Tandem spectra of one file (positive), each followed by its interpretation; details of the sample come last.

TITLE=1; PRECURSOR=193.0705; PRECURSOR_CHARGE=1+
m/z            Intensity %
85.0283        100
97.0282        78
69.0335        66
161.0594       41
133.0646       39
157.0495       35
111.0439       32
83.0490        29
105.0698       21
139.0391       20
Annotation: Ion C7H13O6+, likely [M+H]+ of C7H12O6; structure open. (p = 0.82). Observed at 1.3 min.
Annotated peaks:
69.0335 C4H5O+
83.0490 C5H7O+
85.0283 C4H5O2+
97.0282 C5H5O2+ (loss of C2H8O4)
111.0439 C6H7O2+ (loss of CH6O4)
139.0391 C7H7O3+ (loss of 3 H2O)
157.0495 C7H9O4+ (loss of 2 H2O)

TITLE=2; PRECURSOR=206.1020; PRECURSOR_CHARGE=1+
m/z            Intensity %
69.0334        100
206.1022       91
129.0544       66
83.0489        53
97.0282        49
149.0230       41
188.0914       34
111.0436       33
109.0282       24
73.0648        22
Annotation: Composition C8H16NO5+; not identified further. (p = 0.97). Observed at 1.3 min.
Annotated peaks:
69.0334 C4H5O+
73.0648 C4H9O+
83.0489 C5H7O+
97.0282 C5H5O2+
109.0282 C6H5O2+ (loss of C2H11NO3)
111.0436 C6H7O2+ (loss of C2H9NO3)
129.0544 C6H9O3+ (loss of C2H7NO2)
188.0914 C8H14NO4+ (loss of H2O)
206.1022 C8H16NO5+ precursor

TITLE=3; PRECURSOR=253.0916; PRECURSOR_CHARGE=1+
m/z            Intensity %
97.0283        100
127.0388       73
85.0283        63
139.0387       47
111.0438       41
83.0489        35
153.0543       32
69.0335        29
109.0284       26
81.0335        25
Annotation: Ion C9H17O8+, likely [M+H]+ of C9H16O8; structure open. (p = 0.95). Observed at 1.3 min.
Annotated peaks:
69.0335 C4H5O+
81.0335 C5H5O+
83.0489 C5H7O+
85.0283 C4H5O2+
97.0283 C5H5O2+
109.0284 C6H5O2+
111.0438 C6H7O2+
127.0388 C6H7O3+
139.0387 C7H7O3+
153.0543 C8H9O3+

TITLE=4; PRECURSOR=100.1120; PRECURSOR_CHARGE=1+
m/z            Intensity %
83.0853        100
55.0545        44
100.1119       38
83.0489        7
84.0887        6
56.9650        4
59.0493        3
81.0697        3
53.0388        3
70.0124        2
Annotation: Composition C6H14N+; not identified further. (p = 1.00). Observed at 1.3 min.
Annotated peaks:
55.0545 C4H7+ (loss of C2H7N)
83.0853 C6H11+ (loss of NH3)
100.1119 C6H14N+ precursor

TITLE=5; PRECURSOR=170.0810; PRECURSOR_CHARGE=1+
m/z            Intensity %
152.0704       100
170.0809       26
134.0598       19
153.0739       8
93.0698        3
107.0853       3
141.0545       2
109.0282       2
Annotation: Composition C8H12NO3+; not identified further. (p = 1.00). Observed at 1.3 min.
Annotated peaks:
134.0598 C8H8NO+ (loss of 2 H2O)
152.0704 C8H10NO2+ (loss of H2O)
170.0809 C8H12NO3+ precursor

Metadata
Listed for the study as a whole: Bacteria, Fungi
Instrument: Q Exactive Plus
Study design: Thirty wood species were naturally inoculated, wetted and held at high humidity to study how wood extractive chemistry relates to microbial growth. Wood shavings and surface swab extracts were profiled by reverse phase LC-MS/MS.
This injection: extract: 50% methanol soak; material: wood shavings extract; method: reverse phase LC-MS/MS, Q Exactive Plus
Title: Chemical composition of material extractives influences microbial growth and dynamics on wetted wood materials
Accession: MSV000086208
